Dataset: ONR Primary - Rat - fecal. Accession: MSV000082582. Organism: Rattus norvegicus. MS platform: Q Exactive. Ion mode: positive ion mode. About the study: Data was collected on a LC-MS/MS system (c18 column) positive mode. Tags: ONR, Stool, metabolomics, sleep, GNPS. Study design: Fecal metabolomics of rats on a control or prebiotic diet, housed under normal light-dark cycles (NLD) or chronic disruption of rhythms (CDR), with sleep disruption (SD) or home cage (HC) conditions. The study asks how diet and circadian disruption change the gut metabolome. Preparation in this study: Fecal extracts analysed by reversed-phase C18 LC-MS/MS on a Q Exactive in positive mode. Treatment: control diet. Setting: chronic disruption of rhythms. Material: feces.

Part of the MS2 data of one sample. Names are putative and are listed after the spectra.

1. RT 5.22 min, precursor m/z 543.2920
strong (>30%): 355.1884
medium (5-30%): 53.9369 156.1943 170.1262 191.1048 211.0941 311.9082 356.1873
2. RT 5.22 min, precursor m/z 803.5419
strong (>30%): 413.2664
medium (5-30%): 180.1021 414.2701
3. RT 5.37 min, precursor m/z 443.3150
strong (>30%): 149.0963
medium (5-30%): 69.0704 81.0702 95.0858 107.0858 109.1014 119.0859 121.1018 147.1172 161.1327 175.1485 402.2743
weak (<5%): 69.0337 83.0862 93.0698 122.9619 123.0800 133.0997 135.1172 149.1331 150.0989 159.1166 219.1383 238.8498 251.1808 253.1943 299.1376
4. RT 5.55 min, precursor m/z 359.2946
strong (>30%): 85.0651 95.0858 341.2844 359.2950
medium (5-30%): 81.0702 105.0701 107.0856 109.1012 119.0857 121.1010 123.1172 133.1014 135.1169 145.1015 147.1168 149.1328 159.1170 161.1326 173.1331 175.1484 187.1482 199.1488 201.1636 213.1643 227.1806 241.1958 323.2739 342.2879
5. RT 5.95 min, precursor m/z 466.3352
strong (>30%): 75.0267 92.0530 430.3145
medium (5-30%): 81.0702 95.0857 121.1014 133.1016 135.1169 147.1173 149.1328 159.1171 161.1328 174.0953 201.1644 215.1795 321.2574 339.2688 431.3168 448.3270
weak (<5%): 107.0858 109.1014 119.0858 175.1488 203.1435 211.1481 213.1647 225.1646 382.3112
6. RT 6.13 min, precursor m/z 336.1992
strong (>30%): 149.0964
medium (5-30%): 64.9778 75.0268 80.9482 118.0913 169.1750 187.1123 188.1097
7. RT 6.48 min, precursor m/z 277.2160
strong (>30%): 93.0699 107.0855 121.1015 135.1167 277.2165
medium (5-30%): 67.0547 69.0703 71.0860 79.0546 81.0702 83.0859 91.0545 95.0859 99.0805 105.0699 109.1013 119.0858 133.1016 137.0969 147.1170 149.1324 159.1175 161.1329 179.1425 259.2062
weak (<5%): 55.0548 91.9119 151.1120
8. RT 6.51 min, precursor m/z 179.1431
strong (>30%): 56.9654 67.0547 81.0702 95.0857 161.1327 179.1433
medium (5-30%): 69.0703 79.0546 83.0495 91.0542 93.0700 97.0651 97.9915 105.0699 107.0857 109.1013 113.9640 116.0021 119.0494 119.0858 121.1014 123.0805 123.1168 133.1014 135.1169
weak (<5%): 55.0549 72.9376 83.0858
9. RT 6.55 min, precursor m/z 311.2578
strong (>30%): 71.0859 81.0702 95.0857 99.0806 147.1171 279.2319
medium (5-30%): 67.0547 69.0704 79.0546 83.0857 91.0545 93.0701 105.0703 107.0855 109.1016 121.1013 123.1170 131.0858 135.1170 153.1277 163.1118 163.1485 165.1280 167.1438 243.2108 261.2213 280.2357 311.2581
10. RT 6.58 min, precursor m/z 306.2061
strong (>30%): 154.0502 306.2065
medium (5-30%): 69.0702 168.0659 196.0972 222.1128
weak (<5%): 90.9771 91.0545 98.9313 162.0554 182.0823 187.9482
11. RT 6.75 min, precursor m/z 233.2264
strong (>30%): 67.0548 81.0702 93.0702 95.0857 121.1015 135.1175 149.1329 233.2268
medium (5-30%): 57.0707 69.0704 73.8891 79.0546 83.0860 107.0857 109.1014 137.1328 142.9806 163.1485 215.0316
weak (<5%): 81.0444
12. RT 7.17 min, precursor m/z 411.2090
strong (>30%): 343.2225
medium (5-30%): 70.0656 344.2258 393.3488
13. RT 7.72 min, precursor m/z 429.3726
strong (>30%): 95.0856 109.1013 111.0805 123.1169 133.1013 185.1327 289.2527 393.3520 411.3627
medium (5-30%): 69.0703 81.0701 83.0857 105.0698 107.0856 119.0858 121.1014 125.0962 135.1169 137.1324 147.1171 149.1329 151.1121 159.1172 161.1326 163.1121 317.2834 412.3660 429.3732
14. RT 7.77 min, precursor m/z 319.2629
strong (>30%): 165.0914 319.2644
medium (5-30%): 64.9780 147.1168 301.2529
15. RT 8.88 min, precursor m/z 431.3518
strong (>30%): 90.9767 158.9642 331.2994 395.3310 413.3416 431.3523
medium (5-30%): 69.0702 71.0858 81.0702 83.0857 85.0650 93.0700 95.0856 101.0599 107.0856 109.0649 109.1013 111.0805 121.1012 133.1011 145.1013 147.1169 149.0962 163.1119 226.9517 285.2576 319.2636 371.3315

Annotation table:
1 (543.2920): C29H44NaO8+; most likely C29H44O8 as [M+Na]+. No structure assigned.
Peak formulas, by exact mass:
355.1884 C20H28NaO4+
211.0941 C9H16NaO4+
191.1048 C10H16NaO2+
2 (803.5419): Composition C48H76NaO8+; not identified further.
Peak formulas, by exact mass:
413.2664 C24H38NaO4+
3 (443.3150): Composition C28H43O4+; not identified further.
Peak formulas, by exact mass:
251.1808 C19H23+
219.1383 C14H19O2+
175.1485 C13H19+
161.1327 C12H17+
159.1166 C12H15+
149.1331 C11H17+
149.0963 C10H13O+
147.1172 C11H15+
135.1172 C10H15+
121.1018 C9H13+
119.0859 C9H11+
109.1014 C8H13+
107.0858 C8H11+
95.0858 C7H11+
93.0698 C7H9+
83.0862 C6H11+
81.0702 C6H9+
69.0704 C5H9+
69.0337 C4H5O+
4 (359.2946): Composition C24H39O2+; not identified further. Likely class: Steroids and steroid derivatives.
Chance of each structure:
CC(CCCO)C1CCC2=C3CCC4CC(O)CCC4(C)C3CC(O)C21C as [M+H-H2O]+: 0.17
5beta-Cholane-3alpha,7alpha,12alpha,24-tetrol, CC(CCCO)C1CCC2C3C(O)CC4CC(O)CCC4(C)C3CC(O)C12C as [M+H-2H2O]+: 0.07
something else: 0.76
Peak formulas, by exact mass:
359.2950 C24H39O2+ (precursor)
341.2844 C24H37O+
323.2739 C24H35+
241.1958 C18H25+
227.1806 C17H23+
213.1643 C16H21+
201.1636 C15H21+
199.1488 C15H19+
187.1482 C14H19+
175.1484 C13H19+
173.1331 C13H17+
161.1326 C12H17+
159.1170 C12H15+
149.1328 C11H17+
147.1168 C11H15+
145.1015 C11H13+
135.1169 C10H15+
133.1014 C10H13+
123.1172 C9H15+
121.1010 C9H13+
119.0857 C9H11+
109.1012 C8H13+
107.0856 C8H11+
105.0701 C8H9+
95.0858 C7H11+
85.0651 C5H9O+
81.0702 C6H9+
5 (466.3352): C27H48NO3S+; most likely C27H47NO3S as [M+H]+. No structure assigned. Likely class: Steroids and steroid derivatives.
Chance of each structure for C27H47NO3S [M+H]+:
CSCCNC(=O)CCC(C)C1CCC2C3CCC4CC(O)CCC4(C)C3CC(O)C12C: 0.16
CSCCNC(=O)CCC(C)C1CCC2C3C(O)CC4CC(O)CCC4(C)C3CCC12C: 0.11
CSCCNC(=O)CCC(C)C1CCC2C3CC(O)C4CC(O)CCC4(C)C3CCC12C (in silico): 0.03
something else: 0.70
Peak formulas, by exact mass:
430.3145 C27H44NOS+
382.3112 C26H40NO+
339.2688 C24H35O+
321.2574 C24H33+
215.1795 C16H23+
201.1644 C15H21+
174.0953 C8H16NOS+
161.1328 C12H17+
159.1171 C12H15+
149.1328 C11H17+
147.1173 C11H15+
135.1169 C10H15+
133.1016 C10H13+
121.1014 C9H13+
109.1014 C8H13+
107.0858 C8H11+
95.0857 C7H11+
92.0530 C3H10NS+
81.0702 C6H9+
75.0267 C3H7S+
6 (336.1992): Composition C19H30NO2S+; not identified further.
Peak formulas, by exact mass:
188.1097 C9H18NOS+
187.1123 C13H15O+
149.0964 C10H13O+
75.0268 C3H7S+
7 (277.2160): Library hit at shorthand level: FA 18:3;O | C18H30O3 | [M+H-H2O]+. (fatty acid).
Peak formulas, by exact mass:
277.2165 C18H29O2+ (precursor)
259.2062 C18H27O+
161.1329 C12H17+
159.1175 C12H15+
149.1324 C11H17+
147.1170 C11H15+
137.0969 C9H13O+
135.1167 C10H15+
133.1016 C10H13+
121.1015 C9H13+
119.0858 C9H11+
109.1013 C8H13+
107.0855 C8H11+
105.0699 C8H9+
95.0859 C7H11+
93.0699 C7H9+
91.0545 C7H7+
83.0859 C6H11+
81.0702 C6H9+
79.0546 C6H7+
69.0703 C5H9+
67.0547 C5H7+
55.0548 C4H7+
8 (179.1431): Composition C12H19O+; not identified further.
Peak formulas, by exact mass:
179.1433 C12H19O+ (precursor)
161.1327 C12H17+
135.1169 C10H15+
133.1014 C10H13+
123.1168 C9H15+
123.0805 C8H11O+
121.1014 C9H13+
119.0858 C9H11+
109.1013 C8H13+
107.0857 C8H11+
105.0699 C8H9+
97.0651 C6H9O+
95.0857 C7H11+
93.0700 C7H9+
91.0542 C7H7+
83.0858 C6H11+
83.0495 C5H7O+
81.0702 C6H9+
79.0546 C6H7+
69.0703 C5H9+
67.0547 C5H7+
55.0549 C4H7+
9 (311.2578): Composition C19H35O3+; not identified further. Likely class: Fatty Acyls.
Peak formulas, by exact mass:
311.2581 C19H35O3+ (precursor)
279.2319 C18H31O2+
261.2213 C18H29O+
243.2108 C18H27+
167.1438 C11H19O+
165.1280 C11H17O+
163.1485 C12H19+
163.1118 C11H15O+
153.1277 C10H17O+
147.1171 C11H15+
135.1170 C10H15+
131.0858 C10H11+
123.1170 C9H15+
121.1013 C9H13+
109.1016 C8H13+
107.0855 C8H11+
105.0703 C8H9+
99.0806 C6H11O+
95.0857 C7H11+
93.0701 C7H9+
91.0545 C7H7+
83.0857 C6H11+
81.0702 C6H9+
79.0546 C6H7+
71.0859 C5H11+
69.0704 C5H9+
67.0547 C5H7+
10 (306.2061): C18H28NO3+; most likely C18H27NO3 as [M+H]+. No structure assigned.
Chance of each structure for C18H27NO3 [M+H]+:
C=CC1(C)CC(C)CC(C)C1c1c(OC)ccn(OC)c1=O: 0.10
CCC1Oc2ccn(OC)c(=O)c2C2C(C)CC(C)CC12C (in silico): 0.04
CCCC1Oc2ccn(O)c(=O)c2C2C(C)CC(C)CC12C (in silico): 0.03
something else: 0.83
Peak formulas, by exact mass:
306.2065 C18H28NO3+ (precursor)
222.1128 C12H16NO3+
196.0972 C10H14NO3+
182.0823 C9H12NO3+
168.0659 C8H10NO3+
162.0554 C9H8NO2+
154.0502 C7H8NO3+
69.0702 C5H9+
11 (233.2264): Composition C17H29+; not identified further.
Peak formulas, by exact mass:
233.2268 C17H29+ (precursor)
163.1485 C12H19+
149.1329 C11H17+
137.1328 C10H17+
135.1175 C10H15+
121.1015 C9H13+
109.1014 C8H13+
107.0857 C8H11+
95.0857 C7H11+
93.0702 C7H9+
83.0860 C6H11+
81.0702 C6H9+
79.0546 C6H7+
69.0704 C5H9+
67.0548 C5H7+
57.0707 C4H9+
12 (411.2090): No annotation.
13 (429.3726): C29H49O2+; most likely C29H48O2 as [M+H]+. No structure assigned. Likely class: Steroids and steroid derivatives.
Peak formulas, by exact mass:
429.3732 C29H49O2+ (precursor)
411.3627 C29H47O+
393.3520 C29H45+
317.2834 C22H37O+
289.2527 C20H33O+
185.1327 C14H17+
163.1121 C11H15O+
161.1326 C12H17+
159.1172 C12H15+
151.1121 C10H15O+
149.1329 C11H17+
147.1171 C11H15+
137.1324 C10H17+
135.1169 C10H15+
133.1013 C10H13+
125.0962 C8H13O+
123.1169 C9H15+
121.1014 C9H13+
119.0858 C9H11+
111.0805 C7H11O+
109.1013 C8H13+
107.0856 C8H11+
105.0698 C8H9+
95.0856 C7H11+
83.0857 C6H11+
81.0701 C6H9+
69.0703 C5H9+
14 (319.2629): Composition C21H35O2+; not identified further.
Chance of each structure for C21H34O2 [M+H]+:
3alpha-hydroxy-5alpha-pregnan-20-one, CC(=O)C1CCC2C3CCC4CC(O)CCC4(C)C3CCC12C: 0.09
CCCCCCCCCCCCC1=C(C)C(=O)C(C)=C(C)C1=O (in silico): 0.05
2,5,7,8-tetramethyl-2-octyl-3,4-dihydrochromen-6-ol, CCCCCCCCC1(C)CCc2c(C)c(O)c(C)c(C)c2O1: 0.04
something else: 0.82
Peak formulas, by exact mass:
319.2644 C21H35O2+ (precursor)
301.2529 C21H33O+
165.0914 C10H13O2+
147.1168 C11H15+
15 (431.3518): Composition C28H47O3+; not identified further. Likely class: Steroids and steroid derivatives.
Peak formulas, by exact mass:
431.3523 C28H47O3+ (precursor)
413.3416 C28H45O2+
395.3310 C28H43O+
371.3315 C26H43O+
331.2994 C23H39O+
319.2636 C21H35O2+
285.2576 C21H33+
163.1119 C11H15O+
149.0962 C10H13O+
147.1169 C11H15+
145.1013 C11H13+
133.1011 C10H13+
121.1012 C9H13+
111.0805 C7H11O+
109.1013 C8H13+
109.0649 C7H9O+
107.0856 C8H11+
101.0599 C5H9O2+
95.0856 C7H11+
93.0700 C7H9+
85.0650 C5H9O+
83.0857 C6H11+
81.0702 C6H9+
71.0858 C5H11+
69.0702 C5H9+
